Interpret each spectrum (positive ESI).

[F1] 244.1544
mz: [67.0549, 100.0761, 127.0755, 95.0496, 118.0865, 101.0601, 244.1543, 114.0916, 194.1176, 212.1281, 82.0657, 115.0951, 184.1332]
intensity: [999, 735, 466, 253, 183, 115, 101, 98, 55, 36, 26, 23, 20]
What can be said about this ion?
Peaks explained: 127.0755 C7H11O2+, 100.0761 C5H10NO+, 67.0549 C5H7+. The ion is C12H22NO4+. Elutes at 3.6 min.

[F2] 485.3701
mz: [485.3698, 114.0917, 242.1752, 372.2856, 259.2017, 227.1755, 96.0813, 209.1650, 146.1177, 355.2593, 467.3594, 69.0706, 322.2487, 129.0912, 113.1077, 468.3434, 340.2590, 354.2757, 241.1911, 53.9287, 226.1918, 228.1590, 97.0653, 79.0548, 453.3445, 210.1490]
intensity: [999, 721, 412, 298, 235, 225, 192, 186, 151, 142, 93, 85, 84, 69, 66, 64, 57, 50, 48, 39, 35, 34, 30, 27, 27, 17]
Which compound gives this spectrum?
Fragment formulas: 259.2017 C13H27N2O3+, 242.1752 C13H24NO3+, 227.1755 C12H23N2O2+, 209.1650 C12H21N2O+, 114.0917 C6H12NO+, 96.0813 C6H10N+. Likely formula C25H48N4O5 ([M+H]+, ion C25H49N4O5+). Class: Carboxylic acids and derivatives. Elutes at 3.6 min.
Candidates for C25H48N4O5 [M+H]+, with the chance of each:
0.21 COC(=O)CCCCCNC(=O)CCCCCNC(=O)CCCCCNC(=O)CCCCCN (in silico)
0.79 other

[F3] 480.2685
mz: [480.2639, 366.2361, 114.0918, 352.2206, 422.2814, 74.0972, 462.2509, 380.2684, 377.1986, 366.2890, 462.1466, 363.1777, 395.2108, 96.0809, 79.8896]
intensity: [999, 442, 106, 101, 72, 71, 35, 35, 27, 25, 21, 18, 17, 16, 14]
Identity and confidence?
No annotation. Elutes at 3.6 min.

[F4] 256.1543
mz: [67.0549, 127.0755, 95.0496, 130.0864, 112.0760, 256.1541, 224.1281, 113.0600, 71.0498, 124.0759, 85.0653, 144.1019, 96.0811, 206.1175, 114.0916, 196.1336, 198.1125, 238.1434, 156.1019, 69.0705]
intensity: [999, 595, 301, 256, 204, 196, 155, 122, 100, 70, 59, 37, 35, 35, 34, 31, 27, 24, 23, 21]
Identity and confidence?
The ion is C13H22NO4+. Elutes at 3.6 min.

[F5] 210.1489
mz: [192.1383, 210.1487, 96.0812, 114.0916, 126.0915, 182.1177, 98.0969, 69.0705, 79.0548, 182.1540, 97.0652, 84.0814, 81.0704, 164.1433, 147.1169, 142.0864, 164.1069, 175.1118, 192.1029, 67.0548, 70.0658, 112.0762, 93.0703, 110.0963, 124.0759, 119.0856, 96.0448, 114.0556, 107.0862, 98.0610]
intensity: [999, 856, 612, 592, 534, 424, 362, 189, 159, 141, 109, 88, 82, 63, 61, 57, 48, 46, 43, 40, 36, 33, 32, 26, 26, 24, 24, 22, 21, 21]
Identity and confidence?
Fragment formulas: 192.1383 C12H18NO+, 126.0915 C7H12NO+, 114.0916 C6H12NO+, 96.0812 C6H10N+. The ion is C12H20NO2+. Elutes at 3.6 min.

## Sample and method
Source given for the study: environmental samples
MS platform: Q Exactive HF
Study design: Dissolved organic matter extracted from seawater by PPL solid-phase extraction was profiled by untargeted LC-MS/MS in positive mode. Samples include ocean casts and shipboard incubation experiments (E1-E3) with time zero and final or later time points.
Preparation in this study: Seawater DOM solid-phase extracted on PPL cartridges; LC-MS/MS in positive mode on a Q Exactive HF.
Material: seawater dissolved organic matter
Extract: PPL solid-phase extraction
Method: LC-MS/MS positive mode, Q Exactive HF
Setting: incubation experiment E1
Dataset: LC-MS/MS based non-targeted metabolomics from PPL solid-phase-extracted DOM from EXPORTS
Tags: DOM, LC-MS/MS
